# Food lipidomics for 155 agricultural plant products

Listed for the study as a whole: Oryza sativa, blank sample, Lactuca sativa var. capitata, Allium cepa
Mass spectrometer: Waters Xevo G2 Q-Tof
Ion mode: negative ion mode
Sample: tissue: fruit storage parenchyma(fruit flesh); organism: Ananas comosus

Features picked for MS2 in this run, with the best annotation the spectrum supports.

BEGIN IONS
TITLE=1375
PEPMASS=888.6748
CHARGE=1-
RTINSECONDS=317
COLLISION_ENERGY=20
101.029 135
119.040 94
149.051 55
438.394 118 C27H52NO3-
668.136 68
771.399 98
776.416 57
842.666 999 C48H92NO10- (CH2O2 lost)
842.864 65
843.672 722
844.693 432 C48H94NO10- (CO2 lost)
854.660 68
END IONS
Composition C49H94NO12-; not identified further. Likely class: Sphingolipids. Confidence 1.00.

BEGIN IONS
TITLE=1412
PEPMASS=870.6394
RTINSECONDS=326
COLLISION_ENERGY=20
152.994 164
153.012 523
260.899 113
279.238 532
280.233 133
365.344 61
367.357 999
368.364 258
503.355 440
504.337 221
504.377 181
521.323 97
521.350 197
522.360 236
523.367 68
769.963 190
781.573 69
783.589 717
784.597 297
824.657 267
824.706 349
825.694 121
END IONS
Unassigned.

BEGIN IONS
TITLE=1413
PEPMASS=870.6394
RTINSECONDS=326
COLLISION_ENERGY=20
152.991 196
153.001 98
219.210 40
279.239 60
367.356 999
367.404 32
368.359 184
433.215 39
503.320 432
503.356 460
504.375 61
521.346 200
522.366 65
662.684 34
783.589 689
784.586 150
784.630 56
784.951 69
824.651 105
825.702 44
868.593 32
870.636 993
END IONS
No annotation.

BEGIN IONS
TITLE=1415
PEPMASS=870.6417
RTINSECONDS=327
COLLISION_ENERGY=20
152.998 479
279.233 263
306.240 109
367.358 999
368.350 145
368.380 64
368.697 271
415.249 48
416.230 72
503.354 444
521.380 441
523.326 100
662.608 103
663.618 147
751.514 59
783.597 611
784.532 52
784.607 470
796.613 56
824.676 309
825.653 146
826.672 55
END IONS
Unknown.

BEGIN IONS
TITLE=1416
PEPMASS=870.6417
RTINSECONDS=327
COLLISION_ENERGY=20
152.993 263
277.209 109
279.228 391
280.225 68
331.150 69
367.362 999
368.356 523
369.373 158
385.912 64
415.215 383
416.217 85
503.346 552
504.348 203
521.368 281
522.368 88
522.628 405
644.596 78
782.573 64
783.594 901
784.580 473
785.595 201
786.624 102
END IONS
Unknown.

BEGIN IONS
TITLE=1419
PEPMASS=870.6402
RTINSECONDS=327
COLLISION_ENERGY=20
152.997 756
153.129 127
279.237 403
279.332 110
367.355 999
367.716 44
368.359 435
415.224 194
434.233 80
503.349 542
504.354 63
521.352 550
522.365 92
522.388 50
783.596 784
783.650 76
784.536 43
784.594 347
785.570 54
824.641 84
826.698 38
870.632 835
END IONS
Unassigned.

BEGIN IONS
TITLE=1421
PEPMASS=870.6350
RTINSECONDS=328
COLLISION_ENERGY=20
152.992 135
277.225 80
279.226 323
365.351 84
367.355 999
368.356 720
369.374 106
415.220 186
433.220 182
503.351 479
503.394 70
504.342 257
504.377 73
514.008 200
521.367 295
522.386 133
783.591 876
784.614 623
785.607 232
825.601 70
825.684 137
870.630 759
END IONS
No annotation.

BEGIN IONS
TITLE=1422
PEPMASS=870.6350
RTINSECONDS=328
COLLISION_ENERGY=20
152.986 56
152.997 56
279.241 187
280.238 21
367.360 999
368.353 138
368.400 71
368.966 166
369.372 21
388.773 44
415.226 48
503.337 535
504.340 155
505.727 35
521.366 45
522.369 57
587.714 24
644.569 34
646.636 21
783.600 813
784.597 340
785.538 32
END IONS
Not annotated.

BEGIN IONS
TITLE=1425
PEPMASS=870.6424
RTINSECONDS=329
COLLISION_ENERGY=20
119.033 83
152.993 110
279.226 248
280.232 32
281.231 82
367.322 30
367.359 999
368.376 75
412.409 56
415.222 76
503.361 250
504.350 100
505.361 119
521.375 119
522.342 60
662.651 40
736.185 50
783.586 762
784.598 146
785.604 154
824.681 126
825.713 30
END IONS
Unassigned.

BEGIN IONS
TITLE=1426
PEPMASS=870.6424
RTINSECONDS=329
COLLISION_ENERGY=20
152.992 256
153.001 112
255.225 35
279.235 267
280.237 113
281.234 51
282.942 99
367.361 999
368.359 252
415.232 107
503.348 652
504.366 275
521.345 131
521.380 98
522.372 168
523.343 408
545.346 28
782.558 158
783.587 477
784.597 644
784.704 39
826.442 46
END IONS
Unknown.

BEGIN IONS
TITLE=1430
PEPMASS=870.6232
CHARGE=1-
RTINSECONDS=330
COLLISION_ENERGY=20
137.007 102
152.996 530 C3H6O5P-
189.041 64 C7H9O6-
279.227 211
279.259 112
280.236 270
367.355 897 C24H47O2-
368.357 509
368.373 207
415.202 117
503.357 788
504.351 218
521.363 403 C27H54O7P-
522.363 115
783.587 516
783.655 84
784.587 467
784.727 62
785.590 107
824.665 82
825.696 216
870.619 999 C48H89NO10P- precursor
END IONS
Likely formula C48H90NO10P ([M-H]-, ion C48H89NO10P-). Likely class: Glycerophospholipids. Confidence 0.95.
